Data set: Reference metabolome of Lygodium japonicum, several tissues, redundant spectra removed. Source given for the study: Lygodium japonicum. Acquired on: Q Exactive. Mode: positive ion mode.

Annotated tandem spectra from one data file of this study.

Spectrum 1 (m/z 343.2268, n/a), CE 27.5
55.0552 25 "C4H7+"; 67.0551 31 "C5H7+"; 69.0344 16 "C4H5O+"; 71.0500 24 "C4H7O+"; 79.0550 34 "C6H7+"; 81.0706 39 "C6H9+"; 91.0549 44 "C7H7+"; 93.0705 81 "C7H9+"; 95.0498 67 "C6H7O+"; 95.0861 89 "C7H11+"; 97.0653 22 "C6H9O+"; 105.0704 100 "C8H9+"; 107.0860 56 "C8H11+"; 117.0702 38 "C9H9+"; 119.0858 28 "C9H11+"; 121.0649 20 "C8H9O+"; 121.1016 17 "C9H13+"; 123.0808 30 "C8H11O+"; 130.0778 21 "C10H10+•"; 133.1013 19 "C10H13+"; 135.0806 26 "C9H11O+"; 145.1013 88 "C11H13+"; 147.0804 17 "C10H11O+"; 151.0754 50 "C9H11O2+"; 163.1120 75 "C11H15O+"; 165.0912 19 "C10H13O2+"; 221.1536 27 "C14H21O2+"; 343.2267 67 "C22H31O3+ (precursor)"
-> The ion is C22H31O3+. (p = 1.00)

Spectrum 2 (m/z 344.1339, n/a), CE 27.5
69.0343 4; 81.0340 2; 85.0290 15 "C4H5O2+"; 91.0547 6 "C7H7+"; 97.0289 4 "C5H5O2+"; 119.0494 20 "C8H7O+"; 127.0390 2; 145.0497 3; 147.0440 100 "C9H7O2+"; 148.0472 4; 165.0548 47 "C9H9O3+"
-> Ion C15H22NO8+, likely [M+NH4]+ of C15H18O8; structure open. Likely class: Organooxygen compounds. (p = 0.99)

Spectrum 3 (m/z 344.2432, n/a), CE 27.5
55.0187 7 "C3H3O+"; 55.0551 9 "C4H7+"; 57.0342 9 "C3H5O+"; 67.0550 16 "C5H7+"; 69.0707 21 "C5H9+"; 71.0501 8 "C4H7O+"; 79.0549 23 "C6H7+"; 81.0343 9 "C5H5O+"; 81.0706 16 "C6H9+"; 91.0547 12 "C7H7+"; 93.0703 12 "C7H9+"; 95.0498 15 "C6H7O+"; 95.0858 9 "C7H11+"; 97.0653 100 "C6H9O+"; 98.0690 5; 105.0704 13 "C8H9+"; 107.0495 6 "C7H7O+"; 107.0862 11 "C8H11+"; 115.0759 12 "C6H11O2+"; 116.1076 7; 119.0859 11 "C9H11+"; 121.1021 5 "C9H13+"; 131.0857 8 "C10H11+"; 163.0385 6 "C9H7O3+"; 189.0913 11 "C12H13O2+"; 199.0747 7; 285.1482 10; 327.1608 6
-> Ion C18H34NO5+, likely [M+NH4]+ of C18H30O5; structure open. (p = 0.94)

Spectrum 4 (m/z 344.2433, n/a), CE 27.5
55.0550 33 "C4H7+"; 57.0343 17 "C3H5O+"; 67.0551 53 "C5H7+"; 69.0707 58 "C5H9+"; 71.0498 26 "C4H7O+"; 79.0549 38 "C6H7+"; 81.0342 20 "C5H5O+"; 81.0708 62 "C6H9+"; 91.0547 43 "C7H7+"; 93.0703 25 "C7H9+"; 95.0496 30 "C6H7O+"; 95.0860 32 "C7H11+"; 97.0653 100 "C6H9O+"; 105.0704 21 "C8H9+"; 107.0495 27 "C7H7O+"; 107.0859 32 "C8H11+"; 109.0652 20 "C7H9O+"; 109.1016 21 "C8H13+"; 115.0758 20 "C6H11O2+"; 117.0703 26 "C9H9+"; 119.0856 17 "C9H11+"; 121.1015 16 "C9H13+"; 131.0853 20 "C10H11+"; 145.0651 31 "C10H9O+"; 145.1011 17 "C11H13+"; 157.1006 16 "C12H13+"; 189.0912 18 "C12H13O2+"; 271.1688 29
-> Ion C18H34NO5+, likely [M+NH4]+ of C18H30O5; structure open. (p = 0.92)

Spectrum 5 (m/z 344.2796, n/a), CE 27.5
55.0551 9 "C4H7+"; 56.0503 14; 57.0708 19 "C4H9+"; 67.0550 15 "C5H7+"; 69.0708 8 "C5H9+"; 70.0660 12; 71.0863 12 "C5H11+"; 74.0609 33; 79.0549 12 "C6H7+"; 81.0707 18 "C6H9+"; 83.0862 6 "C6H11+"; 88.0763 100; 91.0547 18 "C7H7+"; 93.0705 14 "C7H9+"; 95.0864 14 "C7H11+"; 100.1126 12; 105.0704 12 "C8H9+"; 106.0869 11; 107.0497 8 "C7H7O+"; 107.0862 15 "C8H11+"; 109.1017 8 "C8H13+"; 119.0862 8 "C9H11+"; 121.1017 7 "C9H13+"; 133.1015 5 "C10H13+"; 139.1121 7 "C9H15O+"; 149.1325 5 "C11H17+"; 283.2635 6 "C18H35O2+ (CH3NO2 lost)"; 298.3092 21
-> The ion is C19H38NO4+. Likely class: Fatty Acyls. (p = 1.00)

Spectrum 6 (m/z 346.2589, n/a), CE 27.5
55.0550 52 "C4H7+"; 57.0341 21 "C3H5O+"; 67.0551 100 "C5H7+"; 69.0706 31 "C5H9+"; 79.0549 73 "C6H7+"; 81.0705 74 "C6H9+"; 83.0861 28 "C6H11+"; 91.0548 54 "C7H7+"; 93.0704 55 "C7H9+"; 95.0498 26 "C6H7O+"; 95.0858 32 "C7H11+"; 97.0654 98 "C6H9O+"; 97.1016 19 "C7H13+"; 98.0692 25; 105.0705 40 "C8H9+"; 107.0860 51 "C8H11+"; 109.1015 67 "C8H13+"; 119.0857 23 "C9H11+"; 120.0808 36; 121.1012 23 "C9H13+"; 133.1010 32 "C10H13+"; 145.1019 27 "C11H13+"; 155.1066 19 "C9H15O2+"; 173.1180 90 "C9H17O3+"; 189.1123 27 "C9H17O4+"; 195.1378 21; 275.1998 40; 276.2044 20
-> The ion is C18H36NO5+. (p = 1.00)

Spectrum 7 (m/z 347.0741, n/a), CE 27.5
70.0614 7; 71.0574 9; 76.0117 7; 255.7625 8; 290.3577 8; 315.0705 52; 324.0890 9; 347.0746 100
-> Unassigned.

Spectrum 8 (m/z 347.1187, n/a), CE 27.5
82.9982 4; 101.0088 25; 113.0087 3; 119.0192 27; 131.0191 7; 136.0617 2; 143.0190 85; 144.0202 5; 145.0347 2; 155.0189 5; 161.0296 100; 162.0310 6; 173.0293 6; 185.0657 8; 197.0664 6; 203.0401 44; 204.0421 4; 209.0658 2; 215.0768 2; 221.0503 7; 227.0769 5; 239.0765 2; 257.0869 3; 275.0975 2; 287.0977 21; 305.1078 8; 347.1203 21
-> No annotation.

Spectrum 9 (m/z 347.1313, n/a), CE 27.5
69.0342 1 "C4H5O+"; 79.9261 1; 85.0290 2 "C4H5O2+"; 97.0291 1; 167.0684 2 "C7H12NaO3+"; 167.1059 1; 185.0424 3 "C6H10NaO5+"; 185.0785 12 "C7H14NaO4+"; 186.0770 1; 203.0530 6 "C6H12NaO6+"; 265.8515 1; 285.1312 5 "C12H22NaO6+ (CH2O3 lost)"; 300.0275 1; 301.1257 18 "C12H22NaO7+ (CH2O2 lost)"; 347.1311 100 "C13H24NaO9+ (precursor)"
-> Ion C13H24NaO9+, likely [M+Na]+ of C13H24O9; structure open. (p = 0.96).
Chance of each structure for C13H24O9 [M+Na]+: 0.11 O=C(O)C(O)CCCCCOC1OC(CO)C(O)C(O)C1O (in silico); 0.89 not listed

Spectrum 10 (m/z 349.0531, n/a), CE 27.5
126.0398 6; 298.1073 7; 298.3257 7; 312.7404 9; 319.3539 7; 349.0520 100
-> No annotation.

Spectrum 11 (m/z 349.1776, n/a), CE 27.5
55.0551 24 "C4H7+"; 56.9657 17; 57.0344 21 "C3H5O+"; 67.0551 42 "C5H7+"; 69.0706 36 "C5H9+"; 79.0550 59 "C6H7+"; 81.0706 54 "C6H9+"; 91.0548 42 "C7H7+"; 93.0705 51 "C7H9+"; 95.0497 17 "C6H7O+"; 95.0861 33 "C7H11+"; 105.0703 46 "C8H9+"; 107.0494 15 "C7H7O+"; 107.0859 34 "C8H11+"; 109.0654 19 "C7H9O+"; 109.1017 15 "C8H13+"; 117.0703 14 "C9H9+"; 119.0858 31 "C9H11+"; 121.0651 17 "C8H9O+"; 121.1013 20 "C9H13+"; 131.0858 33 "C10H11+"; 133.1015 30 "C10H13+"; 145.1010 25 "C11H13+"; 147.1167 18 "C11H15+"; 159.1169 15 "C12H15+"; 163.1115 15 "C11H15O+"; 257.1904 21 "C18H25O+ (H5KO3 lost)"; 275.2005 100 "C18H27O2+ (H3KO2 lost)"
-> Ion C18H30KO4+, likely [M+K]+ of C18H30O4; structure open. (p = 0.96)

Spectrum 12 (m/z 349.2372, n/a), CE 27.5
55.0187 19 "C3H3O+"; 55.0552 44 "C4H7+"; 57.0344 23 "C3H5O+"; 67.0551 74 "C5H7+"; 69.0707 45 "C5H9+"; 79.0549 100 "C6H7+"; 81.0706 71 "C6H9+"; 83.0497 20 "C5H7O+"; 91.0548 73 "C7H7+"; 93.0704 76 "C7H9+"; 95.0497 20 "C6H7O+"; 95.0860 46 "C7H11+"; 97.0652 26 "C6H9O+"; 105.0702 67 "C8H9+"; 107.0496 38 "C7H7O+"; 107.0860 57 "C8H11+"; 109.1015 21 "C8H13+"; 117.0701 25 "C9H9+"; 119.0858 46 "C9H11+"; 121.1013 25 "C9H13+"; 131.0858 26 "C10H11+"; 133.1013 39 "C10H13+"; 145.1012 32 "C11H13+"; 147.1169 22 "C11H15+"; 149.0963 32 "C10H13O+"; 159.1169 23 "C12H15+"; 275.2010 43 "C18H27O2+ (C3H6O2 lost)"; 349.2371 41 "C21H33O4+ (precursor)"
-> The ion is C21H33O4+. (p = 1.00).
Chance of each structure for C21H34O5 [M+H-H2O]+: 0.38 CCC=CCC1C(=O)C=CC1CCCCCCCC(=O)OCC(O)CO; 0.62 not listed

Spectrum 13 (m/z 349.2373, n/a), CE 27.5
53.0395 21 "C4H5+"; 55.0188 22 "C3H3O+"; 55.0551 30 "C4H7+"; 57.0343 24 "C3H5O+"; 67.0551 83 "C5H7+"; 69.0707 76 "C5H9+"; 79.0550 71 "C6H7+"; 81.0342 32 "C5H5O+"; 81.0706 100 "C6H9+"; 91.0548 86 "C7H7+"; 93.0705 71 "C7H9+"; 95.0133 27 "C5H3O2+"; 95.0497 30 "C6H7O+"; 95.0862 58 "C7H11+"; 97.0653 32 "C6H9O+"; 105.0703 100 "C8H9+"; 107.0496 38 "C7H7O+"; 107.0860 39 "C8H11+"; 117.0701 30 "C9H9+"; 119.0858 56 "C9H11+"; 131.0859 42 "C10H11+"; 133.1013 58 "C10H13+"; 145.1014 29 "C11H13+"; 147.1171 24 "C11H15+"; 159.1169 22 "C12H15+"; 179.1432 28 "C12H19O+"; 275.2009 61 "C18H27O2+ (C3H6O2 lost)"; 349.2379 47 "C21H33O4+ (precursor)"
-> The ion is C21H33O4+. (p = 1.00).
Chance of each structure for C21H34O5 [M+H-H2O]+: 0.38 CCC=CCC1C(=O)C=CC1CCCCCCCC(=O)OCC(O)CO; 0.62 not listed

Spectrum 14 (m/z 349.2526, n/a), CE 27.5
55.0551 28 "C4H7+"; 67.0551 48 "C5H7+"; 69.0707 33 "C5H9+"; 79.0550 51 "C6H7+"; 81.0706 58 "C6H9+"; 91.0549 68 "C7H7+"; 93.0704 69 "C7H9+"; 95.0497 30 "C6H7O+"; 95.0860 57 "C7H11+"; 105.0703 100 "C8H9+"; 107.0860 58 "C8H11+"; 109.0653 21 "C7H9O+"; 109.1015 44 "C8H13+"; 119.0858 78 "C9H11+"; 121.1015 69 "C9H13+"; 131.0859 42 "C10H11+"; 133.1013 51 "C10H13+"; 135.1167 22 "C10H15+"; 143.0856 36 "C11H11+"; 145.1012 72 "C11H13+"; 147.1168 28 "C11H15+"; 157.1011 31 "C12H13+"; 159.1167 24 "C12H15+"; 171.1173 25 "C13H15+"; 173.1327 22 "C13H17+"; 187.1482 21; 209.1330 23 "C16H17+"; 349.2492 54
-> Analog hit: 21,21-O-dihydroophiobolin G | CC(C)=CC=CC(C)C1CCC2(C)CC3C(C)=CC(=O)C3C(CO)=CCC12 | [M+H-H2O]+ | delta -2.0157 | -H2. Ion formula C25H33O+. Treat the relationship as a lead only.

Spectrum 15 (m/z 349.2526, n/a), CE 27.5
55.0552 24 "C4H7+"; 67.0552 41 "C5H7+"; 69.0708 27 "C5H9+"; 79.0551 41 "C6H7+"; 81.0706 53 "C6H9+"; 91.0548 62 "C7H7+"; 93.0705 69 "C7H9+"; 95.0499 40 "C6H7O+"; 95.0862 65 "C7H11+"; 105.0704 100 "C8H9+"; 107.0860 57 "C8H11+"; 109.1016 40 "C8H13+"; 117.0706 23 "C9H9+"; 119.0859 94 "C9H11+"; 121.1014 88 "C9H13+"; 131.0858 48 "C10H11+"; 133.1013 58 "C10H13+"; 142.0781 24 "C11H10+•"; 143.0858 44 "C11H11+"; 145.1013 71 "C11H13+"; 157.1013 40 "C12H13+"; 159.1167 27 "C12H15+"; 169.1013 28 "C13H13+"; 171.1172 23 "C13H15+"; 173.1325 23 "C13H17+"; 183.1171 23 "C14H15+"; 209.1326 22 "C16H17+"; 349.2522 57 "C25H33O+ (precursor)"
-> The ion is C25H33O+. (p = 0.91).
Chance of each structure: 0.09 CC(C=O)=CC=CC=C(C)C=CC=C(C)C=CC1C(C)=CC(O)CC1(C)C as [M+H-H2O]+; 0.04 CC(C=O)=CC=CC=C(C)C=CC=C(C)C=CC1C(C)=CC=CC1(C)C as [M+H]+ (in silico); 0.03 CC(C)=CC=CC(C)=CC=CC(C)=CC=CC=C(C)C=CC=C(C)C=O as [M+H]+ (in silico); 0.84 not listed

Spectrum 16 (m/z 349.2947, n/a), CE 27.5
55.0551 5 "C4H7+"; 57.0708 41 "C4H9+"; 67.0551 7 "C5H7+"; 69.0707 5 "C5H9+"; 71.0864 25 "C5H11+"; 73.0656 4; 79.0549 6 "C6H7+"; 81.0706 10 "C6H9+"; 85.1018 21 "C6H13+"; 89.0603 100; 91.0547 9 "C7H7+"; 93.0704 10 "C7H9+"; 95.0860 7 "C7H11+"; 105.0703 14 "C8H9+"; 107.0706 6 "C4H11O3+"; 107.0859 7 "C8H11+"; 109.1015 5 "C8H13+"; 119.0857 11 "C9H11+"; 121.1013 11 "C9H13+"; 131.0856 7 "C10H11+"; 133.0860 30; 133.1010 6 "C10H13+"; 143.0857 4; 145.1012 6 "C11H13+"; 151.0970 4; 157.1012 5; 177.1126 5; 195.1229 15 "C8H19O5+"
-> Ion C19H41O5+, likely [M+H]+ of C19H40O5; structure open. Likely class: Organooxygen compounds. (p = 0.97).
Chance of each structure for C19H40O5 [M+H]+: 0.43 2-[2-[2-(2-undecoxyethoxy)ethoxy]ethoxy]ethanol, CCCCCCCCCCCOCCOCCOCCOCCO; 0.57 not listed

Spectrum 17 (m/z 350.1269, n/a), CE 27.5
61.0291 2; 65.0394 6 "C5H5+"; 69.0343 5 "C4H5O+"; 81.0340 2; 85.0291 12 "C4H5O2+"; 94.0656 3; 97.0289 6 "C5H5O2+"; 99.0267 8 "C5H7S+"; 126.0373 2; 127.0383 3; 140.0527 4; 152.0529 100 "C8H10NS+"; 153.0560 4; 153.0909 2; 154.0685 8 "C8H12NS+"; 170.0635 32 "C8H12NOS+"; 171.0654 3; 188.0379 2; 188.0742 13 "C8H14NO2S+"; 332.1155 14; 350.1261 6 "C14H24NO7S+ (precursor)"
-> Ion C14H24NO7S+, likely [M+H]+ of C14H23NO7S; structure open. (p = 0.98)

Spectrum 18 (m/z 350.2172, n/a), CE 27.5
67.0551 41 "C5H7+"; 69.0342 100 "C4H5O+"; 71.0501 44 "C4H7O+"; 79.0551 41 "C6H7+"; 81.0341 52 "C5H5O+"; 81.0706 81 "C6H9+"; 85.0291 39 "C4H5O2+"; 91.0549 44 "C7H7+"; 93.0704 65 "C7H9+"; 95.0496 48 "C6H7O+"; 95.0861 57 "C7H11+"; 97.0287 33 "C5H5O2+"; 105.0702 51 "C8H9+"; 107.0860 57 "C8H11+"; 109.0295 31 "C6H5O2+"; 124.0764 42; 131.0859 34 "C10H11+"; 133.1012 56 "C10H13+"; 135.1172 57 "C10H15+"; 147.0448 84 "C9H7O2+"; 153.0911 28 "C9H13O2+"; 189.1273 43 "C13H17O+"; 218.0811 29
-> The ion is C16H32NO7+. Likely class: Prenol lipids. (p = 0.99)

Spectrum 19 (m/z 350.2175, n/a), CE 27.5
55.0550 13 "C4H7+"; 67.0551 24 "C5H7+"; 69.0342 18 "C4H5O+"; 69.0706 9 "C5H9+"; 71.0500 10 "C4H7O+"; 79.0550 11 "C6H7+"; 81.0705 36 "C6H9+"; 83.0497 9 "C5H7O+"; 83.0862 12 "C6H11+"; 85.0290 23 "C4H5O2+"; 91.0548 16 "C7H7+"; 93.0706 62 "C7H9+"; 95.0860 58 "C7H11+"; 97.0288 9 "C5H5O2+"; 97.0654 24 "C6H9O+"; 105.0702 9 "C8H9+"; 107.0861 70 "C8H11+"; 109.1016 43 "C8H13+"; 119.0862 7 "C9H11+"; 123.1170 19 "C9H15+"; 127.0393 7 "C6H7O3+"; 135.1170 100 "C10H15+"; 141.1274 9 "C9H17O+"; 147.0452 9 "C9H7O2+"; 153.1275 63 "C10H17O+"; 158.1179 11 "C8H16NO2+"; 171.1383 41 "C10H19O2+"; 188.1071 7 "C12H14NO+"
-> The ion is C16H32NO7+. Likely class: Prenol lipids. (p = 1.00)

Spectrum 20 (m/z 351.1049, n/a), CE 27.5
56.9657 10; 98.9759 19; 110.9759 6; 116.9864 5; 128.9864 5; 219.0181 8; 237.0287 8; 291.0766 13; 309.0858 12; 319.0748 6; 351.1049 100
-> No annotation.

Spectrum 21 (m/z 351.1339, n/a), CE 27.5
91.0548 14 "C7H7+"; 119.0495 30 "C8H7O+"; 147.0441 100 "C9H7O2+"; 148.0474 4; 159.0920 2
-> Ion C20H19N2O4+, likely [M+H]+ of C20H18N2O4; structure open. (p = 0.98).
Chance of each structure for C20H18N2O4 [M+H]+: 0.38 O=C(C=Cc1ccc(O)cc1)NC(Cc1c[nH]c2ccccc12)C(=O)O; 0.62 not listed

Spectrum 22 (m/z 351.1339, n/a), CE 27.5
91.0548 14 "C7H7+"; 119.0494 29 "C8H7O+"; 147.0440 100 "C9H7O2+"; 148.0474 4; 159.0919 2
-> Ion C20H19N2O4+, likely [M+H]+ of C20H18N2O4; structure open. (p = 0.98).
Chance of each structure for C20H18N2O4 [M+H]+: 0.38 O=C(C=Cc1ccc(O)cc1)NC(Cc1c[nH]c2ccccc12)C(=O)O; 0.62 not listed
